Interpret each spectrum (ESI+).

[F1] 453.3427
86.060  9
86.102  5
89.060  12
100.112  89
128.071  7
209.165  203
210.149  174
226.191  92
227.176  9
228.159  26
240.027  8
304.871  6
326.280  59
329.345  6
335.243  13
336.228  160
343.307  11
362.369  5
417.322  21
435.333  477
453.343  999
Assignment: The ion is C24H45N4O4+. Elutes at 811 s.
Annotated peaks: 100.112: C6H14N+; 209.165: C12H21N2O+; 210.149: C12H20NO2+; 226.191: C12H24N3O+; 228.159: C12H22NO3+; 326.280: C18H36N3O2+; 336.228: C18H30N3O3+; 417.322: C24H41N4O2+ loss of 2 H2O; 435.333: C24H43N4O3+ loss of H2O; 453.343: C24H45N4O4+ precursor

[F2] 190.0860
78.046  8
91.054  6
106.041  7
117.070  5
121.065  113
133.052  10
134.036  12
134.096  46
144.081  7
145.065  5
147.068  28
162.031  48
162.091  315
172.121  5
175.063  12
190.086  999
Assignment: The ion is C11H12NO2+. Elutes at 812 s.
Annotated peaks: 121.065: C8H9O+ loss of C3H3NO; 134.096: C9H12N+ loss of C2O2; 162.091: C10H12NO+ loss of CO; 190.086: C11H12NO2+ precursor

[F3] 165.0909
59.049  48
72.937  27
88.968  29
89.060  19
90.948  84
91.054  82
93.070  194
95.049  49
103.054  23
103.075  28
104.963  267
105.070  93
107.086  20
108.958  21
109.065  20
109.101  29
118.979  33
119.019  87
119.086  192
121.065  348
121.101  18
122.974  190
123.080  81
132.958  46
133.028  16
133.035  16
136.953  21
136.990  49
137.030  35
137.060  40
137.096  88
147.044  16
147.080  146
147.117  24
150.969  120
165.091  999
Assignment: The ion is C10H13O2+. May be an in-source fragment. Elutes at 813 s.
Annotated peaks: 59.049: C3H7O+; 91.054: C7H7+ loss of C3H6O2; 93.070: C7H9+ loss of C3H4O2; 95.049: C6H7O+ loss of C4H6O; 103.054: C8H7+ loss of C2H6O2; 105.070: C8H9+ loss of C2H4O2; 107.086: C8H11+ loss of C2H2O2; 109.065: C7H9O+ loss of C3H4O; 109.101: C8H13+ loss of C2O2; 119.086: C9H11+ loss of CH2O2; 121.065: C8H9O+ loss of C2H4O; 121.101: C9H13+ loss of CO2; 123.080: C8H11O+ loss of C2H2O; 137.060: C8H9O2+ loss of C2H4; 137.096: C9H13O+ loss of CO; 147.080: C10H11O+ loss of H2O; 165.091: C10H13O2+ precursor

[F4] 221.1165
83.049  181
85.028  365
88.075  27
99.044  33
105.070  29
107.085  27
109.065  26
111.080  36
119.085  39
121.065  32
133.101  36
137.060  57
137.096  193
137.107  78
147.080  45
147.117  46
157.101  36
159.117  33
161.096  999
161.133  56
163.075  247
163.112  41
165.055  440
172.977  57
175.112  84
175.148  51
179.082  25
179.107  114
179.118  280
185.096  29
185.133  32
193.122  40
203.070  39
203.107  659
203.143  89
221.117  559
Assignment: The ion is C13H17O3+. Elutes at 813 s.
Annotated peaks: 83.049: C5H7O+; 85.028: C4H5O2+; 137.060: C8H9O2+ loss of C5H8O; 137.096: C9H13O+ loss of C4H4O2; 147.080: C10H11O+ loss of C3H6O2; 147.117: C11H15+ loss of C2H2O3; 161.096: C11H13O+ loss of C2H4O2; 163.075: C10H11O2+ loss of C3H6O; 163.112: C11H15O+ loss of C2H2O2; 165.055: C9H9O3+ loss of C4H8; 175.112: C12H15O+ loss of CH2O2; 179.107: C11H15O2+ loss of C2H2O; 193.122: C12H17O2+ loss of CO; 203.107: C13H15O2+ loss of H2O; 221.117: C13H17O3+ precursor

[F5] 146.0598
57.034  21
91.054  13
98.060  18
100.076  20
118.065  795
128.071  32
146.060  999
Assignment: The ion is C9H8NO+. Elutes at 821 s.
Annotated peaks: 118.065: C8H8N+ loss of CO; 146.060: C9H8NO+ precursor

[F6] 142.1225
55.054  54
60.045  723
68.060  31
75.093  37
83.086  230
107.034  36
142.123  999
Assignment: C8H16NO+; most likely C8H15NO as [M+H]+. No structure assigned. Elutes at 821 s.
Annotated peaks: 55.054: C4H7+ loss of C4H9NO; 60.045: C2H6NO+ loss of C6H10; 83.086: C6H11+ loss of C2H5NO; 142.123: C8H16NO+ precursor
Candidates for C8H15NO [M+H]+, with the chance of each: N-Cyclohexylacetamide, CC(=O)NC1CCCCC1: 47%; something else: 53%

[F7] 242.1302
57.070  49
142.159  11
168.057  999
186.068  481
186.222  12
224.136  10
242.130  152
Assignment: [M+H]+ of C13H20ClNO: threo-Dihydrobupropion, CC(NC(C)(C)C)C(O)c1cccc(Cl)c1. Likely class: Benzene and substituted derivatives. Elutes at 828 s.
Annotated peaks: 57.070: C4H9+ from *C(C)(C)C; 168.057: C9H11ClN+ loss of C4H10O; 186.068: C9H13ClNO+ from *NC(C)C(O)c1cccc(Cl)c1; 242.130: C13H21ClNO+ precursor
Candidates for C13H20ClNO [M+H]+, with the chance of each: threo-Dihydrobupropion, CC(NC(C)(C)C)C(O)c1cccc(Cl)c1: 97%; something else: 3%

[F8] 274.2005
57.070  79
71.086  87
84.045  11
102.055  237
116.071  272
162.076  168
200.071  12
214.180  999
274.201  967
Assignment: C14H28NO4+; most likely C14H27NO4 as [M+H]+. No structure assigned. Likely class: Carboxylic acids and derivatives. Elutes at 830 s.
Annotated peaks: 57.070: C4H9+; 71.086: C5H11+; 102.055: C4H8NO2+; 116.071: C5H10NO2+; 162.076: C6H12NO4+; 214.180: C12H24NO2+ loss of C2H4O2; 274.201: C14H28NO4+ precursor
Candidates for C14H27NO4 [M+H]+, with the chance of each: 3-[2-carboxyethyl(octyl)amino]propanoic acid, CCCCCCCCN(CCC(=O)O)CCC(=O)O: 36%; 3-[2-carboxyethyl(2-ethylhexyl)amino]propanoic acid, CCCCC(CC)CN(CCC(=O)O)CCC(=O)O: 18%; something else: 46%

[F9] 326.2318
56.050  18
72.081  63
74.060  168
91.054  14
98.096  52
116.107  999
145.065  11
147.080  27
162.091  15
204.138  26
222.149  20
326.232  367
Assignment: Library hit: Bisoprolol; C18H31NO4; [M+H]+; CC(C)NCC(O)COc1ccc(COCCOC(C)C)cc1. (Benzene and substituted derivatives). Elutes at 831 s.
Annotated peaks: 56.050: C3H6N+; 72.081: C4H10N+ from *CNC(C)C; 74.060: C3H8NO+; 91.054: C7H7+ benzyl/tropylium; 98.096: C6H12N+; 116.107: C6H14NO+ from *CC(O)CNC(C)C; 145.065: C10H9O+; 147.080: C10H11O+; 162.091: C10H12NO+; 222.149: C13H20NO2+ from *Cc1ccc(OCC(O)CNC(C)C)cc1; 326.232: C18H32NO4+ precursor

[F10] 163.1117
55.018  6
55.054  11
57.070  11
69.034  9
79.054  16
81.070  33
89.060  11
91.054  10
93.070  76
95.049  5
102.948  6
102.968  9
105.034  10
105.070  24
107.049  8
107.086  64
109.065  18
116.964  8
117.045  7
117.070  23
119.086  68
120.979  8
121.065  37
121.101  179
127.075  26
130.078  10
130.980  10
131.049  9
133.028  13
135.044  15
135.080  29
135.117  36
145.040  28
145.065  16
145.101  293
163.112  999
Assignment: The ion is C11H15O+. Elutes at 833 s.
Annotated peaks: 79.054: C6H7+ loss of C5H8O; 81.070: C6H9+ loss of C5H6O; 93.070: C7H9+ loss of C4H6O; 105.070: C8H9+ loss of C3H6O; 107.086: C8H11+ loss of C3H4O; 109.065: C7H9O+ loss of C4H6; 117.070: C9H9+ loss of C2H6O; 119.086: C9H11+ loss of C2H4O; 121.065: C8H9O+ loss of C3H6; 121.101: C9H13+ loss of C2H2O; 135.080: C9H11O+ loss of C2H4; 135.117: C10H15+ loss of CO; 145.101: C11H13+ loss of H2O; 163.112: C11H15O+ precursor

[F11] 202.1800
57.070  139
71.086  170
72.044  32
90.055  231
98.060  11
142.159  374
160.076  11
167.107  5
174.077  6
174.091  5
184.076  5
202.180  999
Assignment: C11H24NO2+; most likely C11H23NO2 as [M+H]+. No structure assigned. Likely class: Carboxylic acids and derivatives. Elutes at 835 s.
Annotated peaks: 57.070: C4H9+; 71.086: C5H11+; 72.044: C3H6NO+; 90.055: C3H8NO2+; 142.159: C9H20N+ loss of C2H4O2; 202.180: C11H24NO2+ precursor

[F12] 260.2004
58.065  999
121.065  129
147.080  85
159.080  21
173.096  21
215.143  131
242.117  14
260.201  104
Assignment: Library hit: Venlafaxine; C17H27NO2; [M+H-H2O]+; COc1ccc(C(CN(C)C)C2(O)CCCCC2)cc1. Isomers are not excluded. Elutes at 847 s.
Annotated peaks: 58.065: C3H8N+ dimethyliminium; 121.065: C8H9O+; 147.080: C10H11O+; 159.080: C11H11O+; 173.096: C12H13O+ loss of C5H13N; 215.143: C15H19O+ loss of C2H7N; 260.201: C17H26NO+ precursor

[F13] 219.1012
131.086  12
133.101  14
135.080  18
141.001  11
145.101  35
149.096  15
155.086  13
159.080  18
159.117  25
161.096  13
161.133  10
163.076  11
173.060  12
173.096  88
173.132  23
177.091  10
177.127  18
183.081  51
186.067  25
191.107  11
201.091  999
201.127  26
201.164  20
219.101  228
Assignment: The ion is C13H15O3+. Elutes at 847 s.
Annotated peaks: 173.096: C12H13O+ loss of CH2O2; 183.081: C13H11O+ loss of 2 H2O; 201.091: C13H13O2+ loss of H2O; 219.101: C13H15O3+ precursor

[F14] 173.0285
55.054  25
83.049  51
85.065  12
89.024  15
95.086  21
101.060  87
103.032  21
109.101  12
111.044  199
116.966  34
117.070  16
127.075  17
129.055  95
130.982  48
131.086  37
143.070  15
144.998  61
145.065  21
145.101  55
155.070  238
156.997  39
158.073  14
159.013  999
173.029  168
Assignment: Not annotated. Elutes at 849 s.

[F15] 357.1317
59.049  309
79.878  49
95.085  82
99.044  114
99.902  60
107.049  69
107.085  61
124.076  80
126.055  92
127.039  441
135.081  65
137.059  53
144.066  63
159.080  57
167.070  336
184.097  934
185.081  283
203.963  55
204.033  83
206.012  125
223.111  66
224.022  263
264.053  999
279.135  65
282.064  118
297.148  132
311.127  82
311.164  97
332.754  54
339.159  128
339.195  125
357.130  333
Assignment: Tentative: topiramate (C12H21NO8S, [M+NH4]+), O1CC2OC(C)(C)OC2C2OC(C)(C)OC12COS(N)(=O)=O, or a close isomer. Elutes at 853 s.
Annotated peaks: 59.049: C3H7O+; 99.044: C5H7O2+; 127.039: C6H7O3+; 167.070: C9H11O3+; 184.097: C9H14NO3+; 185.081: C9H13O4+; 224.022: C6H10NO6S+; 264.053: C9H14NO6S+ loss of C3H11NO2; 282.064: C9H16NO7S+ loss of C3H9NO; 357.130: C12H25N2O8S+ precursor

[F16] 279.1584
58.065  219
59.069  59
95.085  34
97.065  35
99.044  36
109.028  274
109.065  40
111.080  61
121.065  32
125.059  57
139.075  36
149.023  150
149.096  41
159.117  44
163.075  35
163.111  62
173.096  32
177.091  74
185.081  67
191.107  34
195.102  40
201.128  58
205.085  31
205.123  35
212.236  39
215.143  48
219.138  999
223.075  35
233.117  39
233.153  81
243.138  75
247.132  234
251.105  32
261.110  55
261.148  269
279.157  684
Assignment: The ion is C16H23O4+. Elutes at 854 s.
Annotated peaks: 109.028: C6H5O2+; 109.065: C7H9O+; 111.080: C7H11O+; 125.059: C7H9O2+; 149.023: C8H5O3+; 149.096: C10H13O+; 159.117: C12H15+; 163.111: C11H15O+; 177.091: C11H13O2+; 185.081: C9H13O4+ loss of C7H10; 195.102: C11H15O3+ loss of C5H8O; 201.128: C14H17O+ loss of C2H6O3; 215.143: C15H19O+ loss of CH2O2 + H2O; 219.138: C14H19O2+ loss of C2H4O2; 233.153: C15H21O2+ loss of CH2O2; 243.138: C16H19O2+ loss of 2 H2O; 247.132: C15H19O3+ loss of CH4O; 261.148: C16H21O3+ loss of H2O; 279.157: C16H23O4+ precursor

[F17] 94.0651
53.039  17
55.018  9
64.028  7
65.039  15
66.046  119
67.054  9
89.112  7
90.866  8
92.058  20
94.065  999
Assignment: The ion is C6H8N+. Likely class: Benzene and substituted derivatives. Elutes at 856 s.
Annotated peaks: 53.039: C4H5+ loss of C2H3N; 65.039: C5H5+ loss of CH3N; 67.054: C5H7+ loss of HCN; 94.065: C6H8N+ precursor

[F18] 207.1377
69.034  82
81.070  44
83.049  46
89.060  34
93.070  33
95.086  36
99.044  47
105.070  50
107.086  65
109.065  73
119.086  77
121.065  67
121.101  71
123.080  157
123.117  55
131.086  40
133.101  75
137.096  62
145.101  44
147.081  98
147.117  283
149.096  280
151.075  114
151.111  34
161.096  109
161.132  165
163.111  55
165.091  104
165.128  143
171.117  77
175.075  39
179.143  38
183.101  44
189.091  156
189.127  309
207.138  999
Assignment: C13H19O2+; most likely C13H18O2 as [M+H]+. No structure assigned. Elutes at 858 s.
Annotated peaks: 69.034: C4H5O+; 81.070: C6H9+; 83.049: C5H7O+; 93.070: C7H9+; 95.086: C7H11+; 99.044: C5H7O2+; 105.070: C8H9+; 107.086: C8H11+; 109.065: C7H9O+ loss of C6H10O; 119.086: C9H11+ loss of C4H8O2; 121.065: C8H9O+ loss of C5H10O; 121.101: C9H13+ loss of C4H6O2; 123.080: C8H11O+ loss of C5H8O; 123.117: C9H15+ loss of C4H4O2; 131.086: C10H11+ loss of C3H8O2; 133.101: C10H13+ loss of C3H6O2; 137.096: C9H13O+ loss of C4H6O; 145.101: C11H13+ loss of C2H6O2; 147.081: C10H11O+ loss of C3H8O; 147.117: C11H15+ loss of C2H4O2; 149.096: C10H13O+ loss of C3H6O; 151.075: C9H11O2+ loss of C4H8; 151.111: C10H15O+ loss of C3H4O; 161.096: C11H13O+ loss of C2H6O; 161.132: C12H17+ loss of CH2O2; 163.111: C11H15O+ loss of C2H4O; 165.091: C10H13O2+ loss of C3H6; 165.128: C11H17O+ loss of C2H2O; 171.117: C13H15+ loss of 2 H2O; 179.143: C12H19O+ loss of CO; 189.127: C13H17O+ loss of H2O; 207.138: C13H19O2+ precursor
Candidates for C13H18O2 [M+H]+, with the chance of each: 4-Oxo-b-ionone, CC(=O)C=CC1=C(C)C(=O)CCC1(C)C: 7%; CC1=CCC2(O1)C(C)=CC(=O)CC2(C)C: 6%; 3,5,5-trimethyl-4-[(E)-3-oxobut-1-enyl]cyclohex-3-en-1-one, CC(=O)C=CC1=C(C)CC(=O)CC1(C)C: 5%; something else: 82%

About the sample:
MS platform: Q Exactive HF
Sample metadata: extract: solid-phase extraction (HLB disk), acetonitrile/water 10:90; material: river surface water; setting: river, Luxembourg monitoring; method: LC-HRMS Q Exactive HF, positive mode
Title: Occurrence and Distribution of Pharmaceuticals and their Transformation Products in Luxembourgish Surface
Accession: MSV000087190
